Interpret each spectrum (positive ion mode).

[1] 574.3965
87.0453 (100, C4H7O2+), 121.0653 (14, C8H9O+), 131.0707 (9, C6H11O3+), 165.0922 (15, C10H13O2+), 233.1901 (42, C16H25O+), 234.1934 (11), 277.2167 (44, C18H29O2+), 278.2165 (10), 321.2436 (8, C20H33O3+), 574.3950 (37, precursor)
C30H56NO9+; most likely C30H52O9 as [M+NH4]+. No structure assigned. Elutes at 7.2 min.
Ranked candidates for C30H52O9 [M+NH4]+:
  CC(=O)OCCOCCOCCOCCOCCOCCOCCOc1ccc(C(C)(C)CC(C)(C)C)cc1 (in silico) 0.18
  CCCCCCCCc1ccc(OCCOCCOCCOCCOCCOCCOCCOC(C)=O)cc1 0.17
  CCCCCCCCc1ccc(OCCOCCOCCOCCOCCOCCOCCOCC=O)cc1 0.04
  not listed 0.61

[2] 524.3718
86.0972 (3), 104.1078 (21, C5H14NO+), 125.0003 (7, C2H6O4P+), 184.0740 (100, C5H15NO4P+), 185.0771 (7), 341.3037 (3), 506.3610 (4), 521.3432 (16), 522.3504 (5), 524.3721 (18, precursor)
[M+H]+ of LPC 18:0, C26H54NO7P (rule-based lipid annotation). Elutes at 7.2 min.

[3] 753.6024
135.1172 (8, C10H15+), 149.1333 (12, C11H17+), 163.1482 (11, C12H19+), 195.1378 (10, C12H19O2+), 249.1856 (9, C16H25O2+), 263.2006 (7, C17H27O2+), 323.2738 (11, C24H35+), 341.2839 (15, C24H37O+), 359.2947 (100, C24H39O2+), 360.2977 (26)
The ion is C48H81O6+. Elutes at 6.9 min.

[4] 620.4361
89.0606 (40, C4H9O2+), 121.0654 (24, C8H9O+), 133.0864 (83, C6H13O3+), 165.0915 (36, C10H13O2+), 177.1125 (38, C8H17O4+), 233.1904 (76, C16H25O+), 277.2164 (100, C18H29O2+), 278.2200 (20), 603.4088 (34), 620.4359 (25, precursor)
C32H62NO10+; most likely C32H58O10 as [M+NH4]+. No structure assigned. Elutes at 6.7 min.
Ranked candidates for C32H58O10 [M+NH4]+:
  Igepal CA, CC(C)(C)CC(C)(C)c1ccc(OCCOCCOCCOCCOCCOCCOCCOCCOCCO)cc1 0.44
  CCCCCCCCc1ccc(OCCOCCOCCOCCOCCOCCOCCOCCOCCO)cc1 0.14
  not listed 0.42

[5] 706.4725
87.0449 (85, C4H7O2+), 131.0698 (11), 133.0870 (18, C6H13O3+), 147.0816 (15, C10H11O+), 165.0912 (18, C10H13O2+), 219.1231 (20, C10H19O5+), 233.1905 (53, C16H25O+), 277.2162 (67, C18H29O2+), 278.2194 (14), 706.4738 (100, precursor)
C36H68NO12+; most likely C36H64O12 as [M+NH4]+. No structure assigned. Elutes at 7.1 min.
Ranked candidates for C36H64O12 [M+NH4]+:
  CCCCCCCCc1ccc(OCCOCCOCCOCCOCCOCCOCCOCCOCCOCCOC(C)=O)cc1 0.20
  CC(=O)OCCOCCOCCOCCOCCOCCOCCOCCOCCOCCOc1ccc(C(C)(C)CC(C)(C)C)cc1 (in silico) 0.13
  not listed 0.67

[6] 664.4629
89.0607 (43, C4H9O2+), 121.0656 (25, C8H9O+), 133.0865 (96, C6H13O3+), 165.0916 (31, C10H13O2+), 177.1128 (44, C8H17O4+), 233.1906 (67, C16H25O+), 277.2166 (100, C18H29O2+), 278.2202 (21), 647.4357 (35), 664.4620 (40, precursor)
C34H66NO11+; most likely C34H62O11 as [M+NH4]+. No structure assigned. Elutes at 6.7 min.
Ranked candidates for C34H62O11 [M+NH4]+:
  Oxtoxynol-10, CC(C)(C)CC(C)(C)c1ccc(OCCOCCOCCOCCOCCOCCOCCOCCOCCOCCO)cc1 0.47
  CCCCCCCCc1ccc(OCCOCCOCCOCCOCCOCCOCCOCCOCCOCCO)cc1 0.09
  CCCCCC(C)(C)c1ccc(OCCOCCOCCOCCOCCOCCOCCOCCOCCOCCO)cc1 0.03
  not listed 0.41

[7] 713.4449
133.0857 (1, C6H13O3+), 177.1134 (1, C8H17O4+), 711.4299 (1), 713.4441 (100, precursor)
C36H66NaO12+; most likely C36H66O12 as [M+Na]+. No structure assigned. Another ion of the same compound would help confirm this. Elutes at 6.8 min.

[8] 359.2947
95.0863 (53, C7H11+), 107.0856 (49, C8H11+), 109.1013 (49, C8H13+), 121.1019 (58, C9H13+), 133.1022 (28, C10H13+), 135.1175 (100, C10H15+), 149.1334 (77, C11H17+), 163.1486 (45, C12H19+), 195.1382 (35, C12H19O2+), 359.2937 (44, precursor)
The ion is C24H39O2+. Likely class: Steroids and steroid derivatives. Elutes at 6.9 min.

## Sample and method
Source: Homo sapiens
MS platform: maXis
Preparation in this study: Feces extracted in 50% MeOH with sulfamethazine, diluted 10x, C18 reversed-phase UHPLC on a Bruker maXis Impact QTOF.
This injection: extract: 50% methanol; method: C18 RP-UHPLC, Bruker maXis Impact; treatment: with buffer; clinical group: HIV infection with opioid and methamphetamine addiction; material: feces
Data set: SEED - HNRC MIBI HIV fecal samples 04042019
